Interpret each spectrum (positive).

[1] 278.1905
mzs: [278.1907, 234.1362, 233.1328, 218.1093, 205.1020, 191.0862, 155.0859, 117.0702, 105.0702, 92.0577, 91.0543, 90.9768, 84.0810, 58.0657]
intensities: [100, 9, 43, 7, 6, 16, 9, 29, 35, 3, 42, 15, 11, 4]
Composition C20H24N+; not identified further. Likely class: Dibenzocycloheptenes. RT 7.7 min.
Assigned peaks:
  58.0657 = C3H8N+
  84.0810 = C5H10N+
  91.0543 = C7H7+
  105.0702 = C8H9+
  117.0702 = C9H9+
  155.0859 = C12H11+
  191.0862 = C15H11+ loss of C5H13N
  205.1020 = C16H13+ loss of C4H11N
  218.1093 = C17H14+•
  233.1328 = C18H17+ loss of C2H7N
  278.1907 = C20H24N+ precursor

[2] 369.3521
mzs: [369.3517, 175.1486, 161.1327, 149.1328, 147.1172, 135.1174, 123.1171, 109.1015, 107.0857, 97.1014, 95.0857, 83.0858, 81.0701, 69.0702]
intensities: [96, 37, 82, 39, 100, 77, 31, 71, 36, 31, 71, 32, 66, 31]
Composition C27H45+; not identified further. RT 8.4 min.
Assigned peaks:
  69.0702 = C5H9+
  81.0701 = C6H9+
  83.0858 = C6H11+
  95.0857 = C7H11+
  97.1014 = C7H13+
  107.0857 = C8H11+
  109.1015 = C8H13+
  123.1171 = C9H15+
  135.1174 = C10H15+
  147.1172 = C11H15+
  149.1328 = C11H17+
  161.1327 = C12H17+
  175.1486 = C13H19+
  369.3517 = C27H45+ precursor

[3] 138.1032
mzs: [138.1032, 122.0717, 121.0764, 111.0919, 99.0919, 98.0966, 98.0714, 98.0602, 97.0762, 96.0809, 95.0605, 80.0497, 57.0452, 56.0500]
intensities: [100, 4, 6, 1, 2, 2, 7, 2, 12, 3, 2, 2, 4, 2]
Composition C7H12N3+; not identified further. RT 7.7 min.
Assigned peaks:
  56.0500 = C3H6N+ loss of C4H6N2
  57.0452 = C2H5N2+ loss of C5H7N
  80.0497 = C5H6N+ loss of C2H6N2
  95.0605 = C5H7N2+ loss of C2H5N
  96.0809 = C6H10N+ loss of CH2N2
  97.0762 = C5H9N2+ loss of C2H3N
  98.0714 = C4H8N3+ loss of C3H4
  98.0966 = C6H12N+ loss of CN2
  99.0919 = C5H11N2+ loss of C2HN
  111.0919 = C6H11N2+ loss of HCN
  121.0764 = C7H9N2+ loss of NH3
  122.0717 = C6H8N3+ loss of CH4
  138.1032 = C7H12N3+ precursor

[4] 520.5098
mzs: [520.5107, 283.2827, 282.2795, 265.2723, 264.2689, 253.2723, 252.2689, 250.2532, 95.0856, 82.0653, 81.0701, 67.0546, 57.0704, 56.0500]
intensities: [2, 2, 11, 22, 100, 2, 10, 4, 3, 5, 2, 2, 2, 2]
Head-group and chain ions give ceramide: Cer 18:1;O2/16:0, C34H67NO3, [M+H-H2O]+. RT 7.5 min.
Assigned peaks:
  82.0653 = C5H8N+
  250.2532 = C17H32N+
  252.2689 = C17H34N+
  264.2689 = C18H34N+
  282.2795 = C18H36NO+
  520.5107 = C34H66NO2+ precursor

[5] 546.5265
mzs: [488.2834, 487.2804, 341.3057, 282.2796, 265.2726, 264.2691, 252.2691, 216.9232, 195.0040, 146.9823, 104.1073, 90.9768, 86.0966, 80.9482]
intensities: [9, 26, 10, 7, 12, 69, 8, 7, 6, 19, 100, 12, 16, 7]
[M+H-H2O]+ of Cer 18:1;O2/18:1, C36H69NO3 (rule-based lipid annotation). RT 7.7 min.
Assigned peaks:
  252.2691 = C17H34N+
  264.2691 = C18H34N+
  282.2796 = C18H36NO+

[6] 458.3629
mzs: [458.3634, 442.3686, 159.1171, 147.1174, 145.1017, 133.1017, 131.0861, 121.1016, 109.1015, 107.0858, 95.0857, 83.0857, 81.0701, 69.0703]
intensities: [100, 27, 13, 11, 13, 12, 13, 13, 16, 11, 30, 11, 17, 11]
Level 3: related to the [M+H]+ ion of a known compound, CC(C)CCCC(C)C1CCC2C3CC=C4CC(NC(CO)C(=O)O)CCC4(C)C3CCC12C, with -CH4 (-16.0313 Da). Likely C29H47NO3, observed as [M+H]+. The formula is firmer than the structure. RT 7.4 min.
Assigned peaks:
  69.0703 = C5H9+
  81.0701 = C6H9+
  83.0857 = C6H11+
  95.0857 = C7H11+
  107.0858 = C8H11+
  109.1015 = C8H13+
  121.1016 = C9H13+
  131.0861 = C10H11+
  133.1017 = C10H13+
  145.1017 = C11H13+
  147.1174 = C11H15+
  159.1171 = C12H15+
  458.3634 = C29H48NO3+ precursor

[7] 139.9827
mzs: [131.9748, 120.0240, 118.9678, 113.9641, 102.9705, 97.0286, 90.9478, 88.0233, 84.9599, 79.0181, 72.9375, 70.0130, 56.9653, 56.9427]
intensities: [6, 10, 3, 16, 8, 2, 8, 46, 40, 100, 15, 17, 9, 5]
Unknown. RT 8.4 min.

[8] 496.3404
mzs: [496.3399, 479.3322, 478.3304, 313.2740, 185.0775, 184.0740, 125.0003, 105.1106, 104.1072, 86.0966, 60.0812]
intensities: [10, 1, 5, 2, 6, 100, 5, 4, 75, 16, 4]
Level 3: LPC 16:0 | C24H50NO7P | [M+H]+. RT 8.0 min.
Assigned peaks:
  60.0812 = C3H10N+
  86.0966 = C5H12N+
  104.1072 = C5H14NO+
  125.0003 = C2H6O4P+
  184.0740 = C5H15NO4P+
  478.3304 = C24H49NO6P+ loss of H2O
  496.3399 = C24H51NO7P+ precursor

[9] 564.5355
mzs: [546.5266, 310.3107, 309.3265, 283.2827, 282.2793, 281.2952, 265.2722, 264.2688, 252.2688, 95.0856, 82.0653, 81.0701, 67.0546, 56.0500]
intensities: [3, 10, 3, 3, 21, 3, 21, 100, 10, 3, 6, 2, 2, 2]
Lipid: Cer 18:1;O2/18:1 (C36H69NO3, [M+H]+). RT 7.6 min.
Assigned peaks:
  82.0653 = C5H8N+
  252.2688 = C17H34N+
  264.2688 = C18H34N+
  282.2793 = C18H36NO+
  310.3107 = C20H40NO+

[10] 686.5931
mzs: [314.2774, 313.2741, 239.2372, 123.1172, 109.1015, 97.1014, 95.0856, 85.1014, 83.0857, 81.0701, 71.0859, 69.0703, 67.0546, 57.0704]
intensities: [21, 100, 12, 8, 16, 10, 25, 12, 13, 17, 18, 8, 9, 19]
Tentative composition C40H80NO7+. RT 7.4 min.
Assigned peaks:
  57.0704 = C4H9+
  67.0546 = C5H7+
  69.0703 = C5H9+
  71.0859 = C5H11+
  81.0701 = C6H9+
  83.0857 = C6H11+
  85.1014 = C6H13+
  95.0856 = C7H11+
  97.1014 = C7H13+
  109.1015 = C8H13+
  123.1172 = C9H15+
  239.2372 = C16H31O+
  313.2741 = C19H37O3+

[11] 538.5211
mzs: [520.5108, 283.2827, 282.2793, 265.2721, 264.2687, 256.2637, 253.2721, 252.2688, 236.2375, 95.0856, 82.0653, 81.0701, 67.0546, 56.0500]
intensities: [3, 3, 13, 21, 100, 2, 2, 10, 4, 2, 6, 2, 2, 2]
Lipid: Cer 18:1;O2/16:0 (C34H67NO3, [M+H]+). RT 7.6 min.
Assigned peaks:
  82.0653 = C5H8N+
  236.2375 = C16H30N+
  252.2688 = C17H34N+
  264.2687 = C18H34N+
  282.2793 = C18H36NO+

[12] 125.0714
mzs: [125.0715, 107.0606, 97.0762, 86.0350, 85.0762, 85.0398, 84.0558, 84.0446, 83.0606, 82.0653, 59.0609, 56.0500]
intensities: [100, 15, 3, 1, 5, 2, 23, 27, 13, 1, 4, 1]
Composition C6H9N2O+; not identified further. RT 7.7 min.
Assigned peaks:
  56.0500 = C3H6N+ loss of C3H3NO
  59.0609 = C2H7N2+ loss of C4H2O
  82.0653 = C5H8N+ loss of HNCO
  83.0606 = C4H7N2+ loss of C2H2O
  84.0446 = C4H6NO+ loss of C2H3N
  85.0398 = C3H5N2O+ loss of C3H4
  97.0762 = C5H9N2+ loss of CO
  107.0606 = C6H7N2+ loss of H2O
  125.0715 = C6H9N2O+ precursor

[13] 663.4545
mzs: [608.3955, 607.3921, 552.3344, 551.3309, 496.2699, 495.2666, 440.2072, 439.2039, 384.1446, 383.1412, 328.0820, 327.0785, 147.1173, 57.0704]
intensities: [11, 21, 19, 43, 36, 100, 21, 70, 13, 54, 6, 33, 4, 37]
C42H63O4P, seen as [M+H]+. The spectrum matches Tris(2,4-di-tert-butylphenyl)phosphate, CC(C)(C)c1ccc(OP(=O)(Oc2ccc(C(C)(C)C)cc2C(C)(C)C)Oc2ccc(C(C)(C)C)cc2C(C)(C)C)c(C(C)(C)C)c1 (MSI level 2). RT 7.6 min.
Assigned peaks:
  327.0785 = C18H16O4P+
  383.1412 = C22H24O4P+
  439.2039 = C26H32O4P+
  495.2666 = C30H40O4P+
  551.3309 = C34H48O4P+
  607.3921 = C38H56O4P+ loss of C4H8

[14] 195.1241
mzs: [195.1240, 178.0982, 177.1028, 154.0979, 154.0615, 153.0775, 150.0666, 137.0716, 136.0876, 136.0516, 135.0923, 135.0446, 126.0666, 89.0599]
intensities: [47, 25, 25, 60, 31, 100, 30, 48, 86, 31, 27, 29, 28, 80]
Composition C9H15N4O+; not identified further. Another ion of the same compound would help confirm this. RT 7.7 min.
Assigned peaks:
  126.0666 = C5H8N3O+ loss of C4H7N
  135.0923 = C8H11N2+ loss of CH4N2O
  136.0516 = C6H6N3O+ loss of C3H9N
  136.0876 = C7H10N3+ loss of C2H5NO
  137.0716 = C7H9N2O+ loss of C2H6N2
  150.0666 = C7H8N3O+ loss of C2H7N
  153.0775 = C6H9N4O+ loss of C3H6
  154.0979 = C7H12N3O+ loss of C2H3N
  178.0982 = C9H12N3O+ loss of NH3
  195.1240 = C9H15N4O+ precursor

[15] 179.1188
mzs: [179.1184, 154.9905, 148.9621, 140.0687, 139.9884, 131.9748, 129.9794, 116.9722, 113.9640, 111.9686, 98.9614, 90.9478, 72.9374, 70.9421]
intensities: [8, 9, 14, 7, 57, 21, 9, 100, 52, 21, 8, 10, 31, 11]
No confident match or formula. RT 7.7 min.

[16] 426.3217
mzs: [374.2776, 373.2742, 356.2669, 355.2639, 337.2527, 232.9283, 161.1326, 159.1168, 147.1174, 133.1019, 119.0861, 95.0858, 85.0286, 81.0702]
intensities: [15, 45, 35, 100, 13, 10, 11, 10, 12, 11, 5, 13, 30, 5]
[M+NH4]+ of C24H40O5: cholic acid, CC(CCC(=O)O)C1CCC2C3C(O)CC4CC(O)CCC4(C)C3CC(O)C12C, or an isomer much like it. RT 8.0 min.
Assigned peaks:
  81.0702 = C6H9+
  85.0286 = C4H5O2+
  95.0858 = C7H11+
  119.0861 = C9H11+
  133.1019 = C10H13+
  147.1174 = C11H15+
  159.1168 = C12H15+
  161.1326 = C12H17+
  337.2527 = C24H33O+ loss of H11NO4
  355.2639 = C24H35O2+ loss of H9NO3
  373.2742 = C24H37O3+ loss of 2 H2O + NH3
Chance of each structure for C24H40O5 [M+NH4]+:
  0.44 cholic acid, CC(CCC(=O)O)C1CCC2C3C(O)CC4CC(O)CCC4(C)C3CC(O)C12C
  0.10 Muricholic acid, CC(CCC(=O)O)C1CCC2C3C(O)C(O)C4CC(O)CCC4(C)C3CCC12C
  0.07 CC(CCC(=O)O)C1C(O)CC2C3C(O)CC4CCCCC4(C)C3CC(O)C21C
  0.05 CC(CCC(=O)O)C1CC(O)C2C3CCC4CC(O)CCC4(C)C3C(O)CC12C
  0.04 1,3,12-Trihydroxycholan-24-oic acid, CC(CCC(=O)O)C1CCC2C3CCC4CC(O)CC(O)C4(C)C3CC(O)C12C
  0.30 other

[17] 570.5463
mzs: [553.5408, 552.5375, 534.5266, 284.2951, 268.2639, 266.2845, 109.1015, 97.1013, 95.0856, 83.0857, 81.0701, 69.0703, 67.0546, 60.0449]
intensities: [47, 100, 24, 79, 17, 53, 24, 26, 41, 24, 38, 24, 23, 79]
Ion C35H72NO4+, likely [M+H]+ of C35H71NO4; structure open. Likely class: Sphingolipids. RT 7.5 min.
Assigned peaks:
  60.0449 = C2H6NO+
  67.0546 = C5H7+
  69.0703 = C5H9+
  81.0701 = C6H9+
  83.0857 = C6H11+
  95.0856 = C7H11+
  97.1013 = C7H13+
  109.1015 = C8H13+
  266.2845 = C18H36N+
  268.2639 = C17H34NO+
  284.2951 = C18H38NO+
  534.5266 = C35H68NO2+ loss of 2 H2O
  552.5375 = C35H70NO3+ loss of H2O

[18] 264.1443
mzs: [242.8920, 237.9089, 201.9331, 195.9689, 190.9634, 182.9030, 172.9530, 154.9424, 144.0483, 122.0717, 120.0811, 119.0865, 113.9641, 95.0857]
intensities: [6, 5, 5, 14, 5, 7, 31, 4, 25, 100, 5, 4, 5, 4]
Unassigned. RT 8.1 min.

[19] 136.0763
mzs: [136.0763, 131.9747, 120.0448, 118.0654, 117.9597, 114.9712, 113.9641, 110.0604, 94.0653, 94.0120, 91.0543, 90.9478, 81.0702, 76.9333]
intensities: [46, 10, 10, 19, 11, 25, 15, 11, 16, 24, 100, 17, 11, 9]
Composition C8H10NO+; not identified further. RT 8.3 min.
Assigned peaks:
  81.0702 = C6H9+ loss of C2HNO
  91.0543 = C7H7+ loss of CH3NO
  94.0653 = C6H8N+ loss of C2H2O
  110.0604 = C6H8NO+ loss of C2H2
  118.0654 = C8H8N+ loss of H2O
  120.0448 = C7H6NO+ loss of CH4
  136.0763 = C8H10NO+ precursor

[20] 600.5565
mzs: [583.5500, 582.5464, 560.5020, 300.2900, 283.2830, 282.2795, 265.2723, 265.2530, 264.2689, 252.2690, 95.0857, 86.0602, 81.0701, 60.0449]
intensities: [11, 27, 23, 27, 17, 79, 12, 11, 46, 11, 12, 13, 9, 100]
Composition C36H74NO5+; not identified further. RT 7.6 min.
Assigned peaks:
  60.0449 = C2H6NO+
  81.0701 = C6H9+
  86.0602 = C4H8NO+
  95.0857 = C7H11+
  252.2690 = C17H34N+
  264.2689 = C18H34N+
  265.2530 = C18H33O+
  282.2795 = C18H36NO+
  300.2900 = C18H38NO2+
  582.5464 = C36H72NO4+ loss of H2O

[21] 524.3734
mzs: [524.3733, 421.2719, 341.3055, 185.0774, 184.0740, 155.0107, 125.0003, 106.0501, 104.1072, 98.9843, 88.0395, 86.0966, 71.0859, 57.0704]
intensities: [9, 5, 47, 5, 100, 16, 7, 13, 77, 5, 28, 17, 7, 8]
LPC 18:0, C26H54NO7P, [M+H]+; lysophosphatidylcholine by its class-specific fragments. RT 7.7 min.
Assigned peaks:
  57.0704 = C4H9+
  71.0859 = C5H11+
  86.0966 = C5H12N+
  88.0395 = C3H6NO2+
  98.9843 = H4O4P+
  104.1072 = C5H14NO+
  106.0501 = C3H8NO3+
  125.0003 = C2H6O4P+
  155.0107 = C3H8O5P+
  184.0740 = C5H15NO4P+
  341.3055 = C21H41O3+
  421.2719 = C21H42O6P+
  524.3733 = C26H55NO7P+ precursor

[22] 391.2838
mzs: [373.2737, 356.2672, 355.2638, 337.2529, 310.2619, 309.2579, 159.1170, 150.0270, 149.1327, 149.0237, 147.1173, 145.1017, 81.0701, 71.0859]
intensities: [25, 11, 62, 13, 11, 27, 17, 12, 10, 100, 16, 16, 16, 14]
Composition C24H39O4+; not identified further. RT 8.4 min.
Assigned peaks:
  71.0859 = C5H11+
  81.0701 = C6H9+
  145.1017 = C11H13+
  147.1173 = C11H15+
  149.0237 = C8H5O3+
  149.1327 = C11H17+
  159.1170 = C12H15+
  309.2579 = C23H33+ loss of CH6O4
  337.2529 = C24H33O+ loss of 3 H2O
  355.2638 = C24H35O2+ loss of 2 H2O
  373.2737 = C24H37O3+ loss of H2O

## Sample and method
Source: Mus musculus
Instrument: Q-Exactive
Preparation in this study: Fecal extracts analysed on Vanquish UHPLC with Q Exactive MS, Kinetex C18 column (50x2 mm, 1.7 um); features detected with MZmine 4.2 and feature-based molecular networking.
Sample metadata: material: feces; genotype: Apoe knockout
Data set: ApoEKO IHC mousegut
